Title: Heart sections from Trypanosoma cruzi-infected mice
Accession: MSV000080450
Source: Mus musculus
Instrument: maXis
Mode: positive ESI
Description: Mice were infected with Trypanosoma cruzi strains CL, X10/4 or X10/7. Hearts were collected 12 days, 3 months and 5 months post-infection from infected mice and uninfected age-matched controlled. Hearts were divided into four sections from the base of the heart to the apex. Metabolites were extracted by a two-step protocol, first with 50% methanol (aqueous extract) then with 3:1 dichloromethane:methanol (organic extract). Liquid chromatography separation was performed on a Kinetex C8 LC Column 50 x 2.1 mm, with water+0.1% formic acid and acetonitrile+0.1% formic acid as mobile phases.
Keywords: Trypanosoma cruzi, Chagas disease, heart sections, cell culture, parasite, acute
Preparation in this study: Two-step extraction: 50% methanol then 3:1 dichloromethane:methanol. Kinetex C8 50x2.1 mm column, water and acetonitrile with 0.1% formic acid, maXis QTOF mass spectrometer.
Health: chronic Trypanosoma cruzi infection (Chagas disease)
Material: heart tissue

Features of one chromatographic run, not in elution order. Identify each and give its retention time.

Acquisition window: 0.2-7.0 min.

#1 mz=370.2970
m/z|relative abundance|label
79.053|12|C6H7+
81.071|4|C6H9+
84.081|10|C5H10N+
85.028|100|C4H5O2+
97.100|5|C7H13+
116.062|4|
121.036|6|
130.078|4|
195.119|5|C15H15+
201.096|11|
266.050|4|
268.279|6|
289.064|5|
311.226|11|C18H31O4+ (loss of C3H9N)
Identity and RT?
Composition C21H40NO4+; not identified further. Eluted at 3.2 min.

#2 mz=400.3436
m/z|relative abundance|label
77.040|4|C6H5+
79.056|5|C6H7+
85.029|100|C4H5O2+
95.046|8|
97.029|5|C5H5O2+
121.102|4|C9H13+
132.043|5|
170.097|4|
185.130|6|
190.960|5|
300.275|5|
322.135|4|
400.344|24|C23H46NO4+ precursor
Annotation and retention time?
Composition C23H46NO4+; not identified further. Class: Fatty Acyls. Eluted at 3.5 min.

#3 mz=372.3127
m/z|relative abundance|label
79.077|5|
81.071|12|C6H9+
85.029|100|C4H5O2+
86.031|9|
91.058|5|
93.070|4|C7H9+
95.085|7|C7H11+
97.067|4|C6H9O+
98.989|6|
121.104|6|
129.086|7|
151.116|4|
235.046|7|
372.315|33|C21H42NO4+ precursor
What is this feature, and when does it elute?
Composition C21H42NO4+; not identified further. Eluted at 3.3 min.

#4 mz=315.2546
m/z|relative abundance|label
79.055|52|C6H7+
81.070|100|C6H9+
83.087|38|C6H11+
91.055|26|C7H7+
93.070|58|C7H9+
95.088|81|
105.046|23|
107.084|22|C8H11+
109.103|24|
133.102|24|C10H13+
142.982|28|
149.134|23|C11H17+
262.050|22|
297.247|26|
Which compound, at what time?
Composition C18H35O4+; not identified further. Eluted at 3.3 min.

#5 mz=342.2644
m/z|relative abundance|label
83.088|12|
85.028|100|C4H5O2+
93.078|14|
95.013|13|C5H3O2+
103.057|17|
105.044|15|
117.072|19|
118.080|13|
129.079|14|
136.064|15|
144.102|16|C7H14NO2+
176.090|13|C7H14NO4+
240.233|12|C15H30NO+
283.194|17|C16H27O4+ (loss of C3H9N)
Annotation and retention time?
Lipid: CAR 12:1 (C19H35NO4, [M+H]+). Eluted at 3.0 min.

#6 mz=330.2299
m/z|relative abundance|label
79.053|15|C6H7+
81.072|32|C6H9+
85.028|100|C4H5O2+
93.064|16|
100.109|15|
109.102|45|C8H13+
119.035|19|C4H7O4+
136.068|21|
144.102|14|C7H14NO2+
166.053|20|
184.068|16|
197.057|15|
211.075|20|
214.112|15|
Annotation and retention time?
Fragments are those of a acylcarnitine. Mass fits CAR 10:1;O, C17H31NO5, as [M+H]+. Eluted at 2.6 min.
